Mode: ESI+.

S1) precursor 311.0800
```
(68.050 39);
(92.049 185) [C6H6N+];
(108.044 447) [C6H6NO+];
(110.060 49) [C6H8NO+];
(154.061 39) [C6H8N3O2+];
(155.069 73);
(156.011 807) [C6H6NO2S+];
(156.077 959) [C6H10N3O2+];
(218.023 132) [C6H8N3O4S+ (loss of C6H7N)];
(230.079 46);
(245.103 234) [C12H13N4O2+ (loss of H2O2S)];
(311.080 999) [C12H15N4O4S+ (precursor)]
```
[M+H]+, C12H14N4O4S, c1(N)ccc(S(=O)(=O)Nc2cc(OC)nc(OC)n2)cc1, Sulfadimethoxine [level 2] The isomer Sulfadoxine (COc1ncnc(NS(=O)(=O)c2ccc(N)cc2)c1OC) fits about as well. Belongs to Benzenoids > Benzene and substituted derivatives. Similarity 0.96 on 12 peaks. It comes off at 3.6 min.

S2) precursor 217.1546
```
(86.097 805) [C5H12N+];
(146.118 999) [C7H16NO2+ (loss of C3H5NO)];
(147.121 45);
(157.026 175);
(157.134 179) [C8H17N2O+ (loss of C2H4O2)];
(158.081 46) [C7H12NO3+ (loss of C3H9N)];
(176.972 135);
(194.944 756);
(217.155 50) [C10H21N2O3+ (precursor)]
```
C10H21N2O3+; most likely C10H20N2O3 as [M+H]+. No structure assigned. It comes off at 2.0 min.

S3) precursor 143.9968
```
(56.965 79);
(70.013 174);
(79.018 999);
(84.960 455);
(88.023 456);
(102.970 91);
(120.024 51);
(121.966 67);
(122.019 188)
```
Not annotated. It comes off at 3.0 min.

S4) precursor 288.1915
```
(72.081 227) [C4H10N+];
(86.097 995) [C5H12N+];
(90.977 220);
(118.086 119) [C5H12NO2+];
(129.102 170) [C6H13N2O+];
(143.118 999) [C7H15N2O+];
(171.113 274) [C8H15N2O2+];
(175.108 75) [C7H15N2O3+];
(237.909 72)
```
C13H26N3O4+; most likely C13H25N3O4 as [M+H]+. No structure assigned. It comes off at 2.0 min.
Chance of each structure for C13H25N3O4 [M+H]+: 0.23 Gly-Ile-Val, CCC(C)C(NC(=O)CN)C(=O)NC(C(=O)O)C(C)C; 0.07 Gly-Leu-Val, CC(C)CC(NC(=O)CN)C(=O)NC(C(=O)O)C(C)C; 0.70 none of these

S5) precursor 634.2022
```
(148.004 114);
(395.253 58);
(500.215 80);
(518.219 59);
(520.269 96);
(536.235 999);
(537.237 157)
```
No confident match or formula. It comes off at 3.7 min.

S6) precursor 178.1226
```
(58.066 190) [C3H8N+];
(88.021 55);
(91.054 134) [C7H7+ (loss of C4H9NO)];
(119.049 443) [C8H7O+ (loss of C3H9N)];
(128.951 57);
(131.974 55);
(146.961 41);
(155.975 93);
(178.123 999) [C11H16NO+ (precursor)]
```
Ion formula C11H16NO+; adduct and structure open. It comes off at 3.0 min.
Chance of each structure for C11H16NO [M]+: 0.28 (2-formylphenyl)methyl-trimethylazanium, C[N+](C)(C)Cc1ccccc1C=O; 0.17 trimethyl(phenacyl)azanium, C[N+](C)(C)CC(=O)c1ccccc1; 0.11 (3-formylphenyl)methyl-trimethylazanium, C[N+](C)(C)Cc1cccc(C=O)c1; 0.07 (4-formylphenyl)methyl-trimethylazanium, C[N+](C)(C)Cc1ccc(C=O)cc1; 0.37 none of these

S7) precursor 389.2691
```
(81.070 161) [C6H9+];
(93.070 152) [C7H9+];
(95.085 309) [C7H11+];
(105.070 146) [C8H9+];
(107.086 117) [C8H11+];
(109.101 115) [C8H13+];
(119.086 145) [C9H11+];
(131.086 97) [C10H11+];
(133.101 114) [C10H13+];
(143.086 111) [C11H11+];
(145.101 174) [C11H13+];
(147.117 136) [C11H15+];
(157.101 185) [C12H13+];
(159.117 280) [C12H15+];
(173.133 108) [C13H17+];
(175.112 117) [C12H15O+];
(183.117 106) [C14H15+];
(197.132 180) [C15H17+];
(199.148 120) [C15H19+];
(211.149 170) [C16H19+];
(225.164 135) [C17H21+];
(317.225 123) [C24H29+ (loss of H8O4)];
(335.238 261) [C24H31O+ (loss of 3 H2O)];
(353.247 999) [C24H33O2+ (loss of 2 H2O)];
(354.251 134);
(371.258 759) [C24H35O3+ (loss of H2O)];
(372.262 131);
(389.267 61) [C24H37O4+ (precursor)]
```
Ion formula C24H37O4+; adduct and structure open. Class: Steroids and steroid derivatives. It comes off at 4.0 min.

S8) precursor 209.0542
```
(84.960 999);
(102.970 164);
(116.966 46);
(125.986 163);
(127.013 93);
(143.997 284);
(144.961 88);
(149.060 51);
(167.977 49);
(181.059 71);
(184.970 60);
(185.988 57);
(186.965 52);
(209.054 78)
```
Unassigned. It comes off at 2.4 min.

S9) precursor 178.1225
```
(58.066 191) [C3H8N+];
(88.022 47);
(91.054 137) [C7H7+ (loss of C4H9NO)];
(119.049 482) [C8H7O+ (loss of C3H9N)];
(128.951 54);
(131.974 39);
(146.962 43);
(155.975 72);
(178.123 999) [C11H16NO+ (precursor)]
```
Ion formula C11H16NO+; adduct and structure open. It comes off at 3.2 min.
Chance of each structure for C11H16NO [M]+: 0.28 (2-formylphenyl)methyl-trimethylazanium, C[N+](C)(C)Cc1ccccc1C=O; 0.17 trimethyl(phenacyl)azanium, C[N+](C)(C)CC(=O)c1ccccc1; 0.11 (3-formylphenyl)methyl-trimethylazanium, C[N+](C)(C)Cc1cccc(C=O)c1; 0.07 (4-formylphenyl)methyl-trimethylazanium, C[N+](C)(C)Cc1ccc(C=O)cc1; 0.37 none of these

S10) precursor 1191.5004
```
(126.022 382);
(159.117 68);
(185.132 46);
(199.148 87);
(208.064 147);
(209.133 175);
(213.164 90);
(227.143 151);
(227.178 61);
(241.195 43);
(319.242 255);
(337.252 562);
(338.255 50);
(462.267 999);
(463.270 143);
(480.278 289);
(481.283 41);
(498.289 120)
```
No annotation. It comes off at 3.7 min.

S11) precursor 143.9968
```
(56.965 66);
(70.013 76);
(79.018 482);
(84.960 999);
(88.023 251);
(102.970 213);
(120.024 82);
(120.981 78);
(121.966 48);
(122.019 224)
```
No confident match or formula. It comes off at 2.1 min.

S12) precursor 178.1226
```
(58.066 221) [C3H8N+];
(88.022 55);
(91.054 119) [C7H7+ (loss of C4H9NO)];
(119.049 503) [C8H7O+ (loss of C3H9N)];
(128.950 68);
(131.974 23);
(146.961 38);
(155.975 101);
(178.123 999) [C11H16NO+ (precursor)]
```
Ion formula C11H16NO+; adduct and structure open. It comes off at 3.4 min.
Chance of each structure for C11H16NO [M]+: 0.28 (2-formylphenyl)methyl-trimethylazanium, C[N+](C)(C)Cc1ccccc1C=O; 0.17 trimethyl(phenacyl)azanium, C[N+](C)(C)CC(=O)c1ccccc1; 0.11 (3-formylphenyl)methyl-trimethylazanium, C[N+](C)(C)Cc1cccc(C=O)c1; 0.07 (4-formylphenyl)methyl-trimethylazanium, C[N+](C)(C)Cc1ccc(C=O)cc1; 0.37 none of these

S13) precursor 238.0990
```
(67.054 111) [C5H7+];
(72.081 64);
(125.015 910) [C7H6Cl+ chlorobenzyl];
(149.060 70);
(152.026 70) [C8H7ClN+ (loss of C5H10O)];
(179.062 666) [C11H12Cl+ (loss of C2H5NO)];
(207.056 513) [C12H12ClO+ (loss of CH5N)];
(215.059 304);
(220.089 641) [C13H15ClN+ (loss of H2O)];
(238.099 999) [C13H17ClNO+ (precursor)]
```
C13H16ClNO, seen as [M+H]+. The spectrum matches Ketamine, c1(Cl)ccccc1C1(NC)CCCCC1=O (MSI level 2). (Benzene and substituted derivatives). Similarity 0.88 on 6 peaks. It comes off at 2.7 min.

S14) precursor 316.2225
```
(86.096 819) [C5H12N+];
(109.101 45) [C8H13+];
(132.102 43) [C6H14NO2+];
(149.060 139) [C9H9O2+];
(157.134 999) [C8H17N2O+];
(158.136 45);
(185.128 201) [C9H17N2O2+];
(232.929 72);
(250.937 45)
```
C15H30N3O4+; most likely C15H29N3O4 as [M+H]+. No structure assigned. It comes off at 2.6 min.
Chance of each structure for C15H29N3O4 [M+H]+: 0.08 Ala-Ile-Ile, CCC(C)C(NC(=O)C(NC(=O)C(C)N)C(C)CC)C(=O)O; 0.06 Ala-Ile-Leu, CCC(C)C(NC(=O)C(C)N)C(=O)NC(CC(C)C)C(=O)O; 0.05 Ala-Leu-Ile, CCC(C)C(NC(=O)C(CC(C)C)NC(=O)C(C)N)C(=O)O; 0.03 Ala-Leu-Leu, CC(C)CC(NC(=O)C(CC(C)C)NC(=O)C(C)N)C(=O)O; 0.78 none of these

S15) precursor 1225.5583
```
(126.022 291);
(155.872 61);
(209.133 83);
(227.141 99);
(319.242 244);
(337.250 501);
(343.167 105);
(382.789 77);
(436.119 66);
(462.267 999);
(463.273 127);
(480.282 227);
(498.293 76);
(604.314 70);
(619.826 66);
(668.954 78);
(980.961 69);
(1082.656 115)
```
Not annotated. It comes off at 3.9 min.

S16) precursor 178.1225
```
(55.935 39);
(58.066 238) [C3H8N+];
(88.021 55);
(91.054 154) [C7H7+ (loss of C4H9NO)];
(119.049 566) [C8H7O+ (loss of C3H9N)];
(128.951 93);
(131.974 67);
(146.961 55);
(155.975 84);
(178.123 999) [C11H16NO+ (precursor)]
```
Ion formula C11H16NO+; adduct and structure open. It comes off at 2.6 min.
Chance of each structure for C11H16NO [M]+: 0.28 (2-formylphenyl)methyl-trimethylazanium, C[N+](C)(C)Cc1ccccc1C=O; 0.17 trimethyl(phenacyl)azanium, C[N+](C)(C)CC(=O)c1ccccc1; 0.11 (3-formylphenyl)methyl-trimethylazanium, C[N+](C)(C)Cc1cccc(C=O)c1; 0.07 (4-formylphenyl)methyl-trimethylazanium, C[N+](C)(C)Cc1ccc(C=O)cc1; 0.37 none of these

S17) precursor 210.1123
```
(80.948 51);
(84.960 323);
(86.956 50);
(95.085 125) [C7H11+];
(116.966 59);
(123.081 43) [C8H11O+ (loss of C3H5NO2)];
(124.076 999) [C7H10NO+ (loss of C4H6O2)];
(144.961 131);
(164.107 501) [C10H14NO+ (loss of CH2O2)];
(165.092 41) [C10H13O2+ (loss of CH3NO)];
(167.977 64);
(186.964 167);
(192.102 460) [C11H14NO2+ (loss of H2O)];
(210.113 414) [C11H16NO3+ (precursor)]
```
Ion formula C11H16NO3+; adduct and structure open. It comes off at 2.7 min.

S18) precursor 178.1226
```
(55.935 45);
(58.066 192) [C3H8N+];
(88.022 47);
(91.054 140) [C7H7+ (loss of C4H9NO)];
(119.049 464) [C8H7O+ (loss of C3H9N)];
(128.951 84);
(131.974 68);
(135.945 39);
(146.961 66);
(149.985 32);
(155.975 88);
(178.123 999) [C11H16NO+ (precursor)]
```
Ion formula C11H16NO+; adduct and structure open. It comes off at 2.3 min.
Chance of each structure for C11H16NO [M]+: 0.28 (2-formylphenyl)methyl-trimethylazanium, C[N+](C)(C)Cc1ccccc1C=O; 0.17 trimethyl(phenacyl)azanium, C[N+](C)(C)CC(=O)c1ccccc1; 0.11 (3-formylphenyl)methyl-trimethylazanium, C[N+](C)(C)Cc1cccc(C=O)c1; 0.07 (4-formylphenyl)methyl-trimethylazanium, C[N+](C)(C)Cc1ccc(C=O)cc1; 0.37 none of these

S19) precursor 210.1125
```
(84.960 314);
(116.966 44);
(123.080 54) [C8H11O+ (loss of C3H5NO2)];
(124.076 999) [C7H10NO+ (loss of C4H6O2)];
(143.997 44);
(144.961 184);
(164.107 233) [C10H14NO+ (loss of CH2O2)];
(165.092 53) [C10H13O2+ (loss of CH3NO)];
(167.977 46);
(185.989 43);
(186.965 136);
(192.102 129) [C11H14NO2+ (loss of H2O)];
(210.112 433) [C11H16NO3+ (precursor)]
```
Ion formula C11H16NO3+; adduct and structure open. It comes off at 2.9 min.

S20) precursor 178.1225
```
(55.935 42);
(58.066 232) [C3H8N+];
(88.021 52);
(91.054 152) [C7H7+ (loss of C4H9NO)];
(119.049 512) [C8H7O+ (loss of C3H9N)];
(128.951 108);
(131.974 65);
(135.945 45);
(146.961 53);
(149.985 24);
(155.974 103);
(178.123 999) [C11H16NO+ (precursor)]
```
Ion formula C11H16NO+; adduct and structure open. It comes off at 2.5 min.
Chance of each structure for C11H16NO [M]+: 0.28 (2-formylphenyl)methyl-trimethylazanium, C[N+](C)(C)Cc1ccccc1C=O; 0.17 trimethyl(phenacyl)azanium, C[N+](C)(C)CC(=O)c1ccccc1; 0.11 (3-formylphenyl)methyl-trimethylazanium, C[N+](C)(C)Cc1cccc(C=O)c1; 0.07 (4-formylphenyl)methyl-trimethylazanium, C[N+](C)(C)Cc1ccc(C=O)cc1; 0.37 none of these

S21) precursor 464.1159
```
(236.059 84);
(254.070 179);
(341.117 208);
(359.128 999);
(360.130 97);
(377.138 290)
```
Not annotated. It comes off at 3.3 min.

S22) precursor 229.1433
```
(57.034 50) [C3H5O+];
(61.998 35);
(67.055 379) [C5H7+];
(69.070 72) [C5H9+];
(70.065 47);
(71.049 37) [C4H7O+];
(81.070 189) [C6H9+];
(91.054 163) [C7H7+];
(95.085 60) [C7H11+];
(105.070 185) [C8H9+];
(109.101 721) [C8H13+];
(119.086 211) [C9H11+];
(121.101 85) [C9H13+];
(123.117 99) [C9H15+];
(133.102 50) [C10H13+ (loss of C2H8O4)];
(147.117 654) [C11H15+ (loss of CH6O4)];
(148.122 54);
(157.102 68) [C12H13+ (loss of H8O4)];
(165.127 394) [C11H17O+ (loss of CH2O2 + H2O)];
(165.967 47);
(173.117 260) [C9H17O3+ (loss of C3H4O)];
(175.112 202) [C12H15O+ (loss of 3 H2O)];
(193.122 53) [C12H17O2+ (loss of 2 H2O)];
(229.143 999) [C12H21O4+ (precursor)]
```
Ion formula C12H21O4+; adduct and structure open. It comes off at 3.4 min.

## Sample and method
Species: Mus musculus
Mass spectrometer: Q Exactive
Preparation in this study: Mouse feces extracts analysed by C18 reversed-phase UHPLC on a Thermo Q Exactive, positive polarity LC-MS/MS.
Material: feces
Medium: high-fat diet
Study: SEED - Fpr1
Keywords: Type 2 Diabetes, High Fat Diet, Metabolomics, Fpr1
